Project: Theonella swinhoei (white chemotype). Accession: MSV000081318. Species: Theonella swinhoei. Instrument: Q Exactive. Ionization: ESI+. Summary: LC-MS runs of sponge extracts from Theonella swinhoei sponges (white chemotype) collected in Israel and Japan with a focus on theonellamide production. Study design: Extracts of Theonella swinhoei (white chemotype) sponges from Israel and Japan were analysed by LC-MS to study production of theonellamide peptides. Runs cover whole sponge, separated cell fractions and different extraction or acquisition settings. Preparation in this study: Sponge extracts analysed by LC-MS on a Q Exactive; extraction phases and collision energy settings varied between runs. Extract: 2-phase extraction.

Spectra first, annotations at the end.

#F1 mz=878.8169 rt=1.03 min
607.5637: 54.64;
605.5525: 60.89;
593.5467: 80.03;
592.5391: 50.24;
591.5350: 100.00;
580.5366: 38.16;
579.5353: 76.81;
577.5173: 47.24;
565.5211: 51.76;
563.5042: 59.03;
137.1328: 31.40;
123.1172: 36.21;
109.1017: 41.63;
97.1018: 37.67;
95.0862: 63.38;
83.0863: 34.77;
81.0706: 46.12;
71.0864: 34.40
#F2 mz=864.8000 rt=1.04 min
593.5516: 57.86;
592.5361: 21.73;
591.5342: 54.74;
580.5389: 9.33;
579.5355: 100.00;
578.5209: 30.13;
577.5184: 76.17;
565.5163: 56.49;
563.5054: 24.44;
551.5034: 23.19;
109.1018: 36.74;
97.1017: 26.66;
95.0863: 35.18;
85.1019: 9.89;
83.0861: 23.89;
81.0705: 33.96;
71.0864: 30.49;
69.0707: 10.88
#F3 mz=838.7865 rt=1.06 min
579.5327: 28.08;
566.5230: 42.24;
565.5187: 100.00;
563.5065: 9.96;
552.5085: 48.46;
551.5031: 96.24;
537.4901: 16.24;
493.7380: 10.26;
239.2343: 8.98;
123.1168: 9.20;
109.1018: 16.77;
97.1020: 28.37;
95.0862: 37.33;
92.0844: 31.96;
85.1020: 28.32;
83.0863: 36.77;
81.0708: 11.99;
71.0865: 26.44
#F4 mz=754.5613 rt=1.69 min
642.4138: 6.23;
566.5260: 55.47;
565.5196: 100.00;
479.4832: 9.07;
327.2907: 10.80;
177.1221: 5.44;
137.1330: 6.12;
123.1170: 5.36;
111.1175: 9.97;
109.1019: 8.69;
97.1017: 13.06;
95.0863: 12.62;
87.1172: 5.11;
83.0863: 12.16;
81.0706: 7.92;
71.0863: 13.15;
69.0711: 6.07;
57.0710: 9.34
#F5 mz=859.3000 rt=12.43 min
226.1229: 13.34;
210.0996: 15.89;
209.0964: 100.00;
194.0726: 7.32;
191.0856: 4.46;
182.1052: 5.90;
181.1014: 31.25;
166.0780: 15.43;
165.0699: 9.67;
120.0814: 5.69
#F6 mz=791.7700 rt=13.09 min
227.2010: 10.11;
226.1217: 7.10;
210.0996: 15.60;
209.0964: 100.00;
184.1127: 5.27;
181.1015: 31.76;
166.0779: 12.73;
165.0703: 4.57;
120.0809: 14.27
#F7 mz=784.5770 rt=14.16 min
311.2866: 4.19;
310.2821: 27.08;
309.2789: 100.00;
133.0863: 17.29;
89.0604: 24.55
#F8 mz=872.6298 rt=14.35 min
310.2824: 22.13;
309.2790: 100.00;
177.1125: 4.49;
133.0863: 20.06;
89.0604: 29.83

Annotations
F1 (878.8169): Level 3: TG 52:1 | C55H104O6 | [M+NH4]+.
Peaks: m/z 71.0864 C5H11+ | m/z 81.0706 C6H9+ | m/z 83.0863 C6H11+ | m/z 95.0862 C7H11+ | m/z 97.1018 C7H13+ | m/z 109.1017 C8H13+ | m/z 123.1172 C9H15+ | m/z 137.1328 C10H17+ | m/z 563.5042 C36H67O4+ | m/z 565.5211 C36H69O4+ | m/z 579.5353 C37H71O4+ | m/z 591.5350 C38H71O4+ | m/z 605.5525 C39H73O4+
F2 (864.8000): [M+NH4]+ of TG 51:1, C54H102O6 (rule-based lipid annotation).
Peaks: m/z 69.0707 C5H9+ | m/z 71.0864 C5H11+ | m/z 81.0705 C6H9+ | m/z 83.0861 C6H11+ | m/z 85.1019 C6H13+ | m/z 95.0863 C7H11+ | m/z 97.1017 C7H13+ | m/z 109.1018 C8H13+ | m/z 551.5034 C35H67O4+ | m/z 563.5054 C36H67O4+ | m/z 579.5355 C37H71O4+ | m/z 593.5516 C38H73O4+
F3 (838.7865): triacylglycerol; TG 49:0; C52H100O6; [M+NH4]+.
Peaks: m/z 71.0865 C5H11+ | m/z 81.0708 C6H9+ | m/z 83.0863 C6H11+ | m/z 85.1020 C6H13+ | m/z 95.0862 C7H11+ | m/z 97.1020 C7H13+ | m/z 109.1018 C8H13+ | m/z 123.1168 C9H15+ | m/z 537.4901 C34H65O4+ | m/z 551.5031 C35H67O4+
F4 (754.5613): Lipid: PG 33:0 (C39H77O10P, [M+NH4]+). Sum composition; the individual chains are not resolved.
Peaks: m/z 57.0710 C4H9+ | m/z 69.0711 C5H9+ | m/z 71.0863 C5H11+ | m/z 81.0706 C6H9+ | m/z 83.0863 C6H11+ | m/z 87.1172 C6H15+ | m/z 95.0863 C7H11+ | m/z 97.1017 C7H13+ | m/z 109.1019 C8H13+ | m/z 111.1175 C8H15+ | m/z 123.1170 C9H15+ | m/z 137.1330 C10H17+ | m/z 327.2907 C20H39O3+ | m/z 479.4832 C32H63O2+ | m/z 565.5196 C36H69O4+
F5 (859.3000): Unassigned.
F6 (791.7700): Unknown.
F7 (784.5770): Likely formula C40H78O13 ([M+NH4]+, ion C40H82NO13+). (p = 0.97).
Peaks: m/z 89.0604 C4H9O2+ | m/z 133.0863 C6H13O3+ | m/z 309.2789 C20H37O2+
Possible structures for C40H78O13 [M+NH4]+ (probability): CCCCCCCCC=CCCCCCCCC(=O)OCCOCCOCCOCCOCCOCCOCCOCCOCCOCCOCCO (in silico), p=0.20 | something else, p=0.80
F8 (872.6298): Likely formula C44H86O15 ([M+NH4]+, ion C44H90NO15+). (p = 0.91).
Peaks: m/z 89.0604 C4H9O2+ | m/z 133.0863 C6H13O3+ | m/z 177.1125 C8H17O4+ | m/z 309.2790 C20H37O2+
Possible structures for C44H86O15 [M+NH4]+ (probability): CCCCCCCCC=CCCCCCCCC(=O)OCCOCCOCCOCCOCCOCCOCCOCCOCCOCCOCCOCCOCCO (in silico), p=0.20 | something else, p=0.80
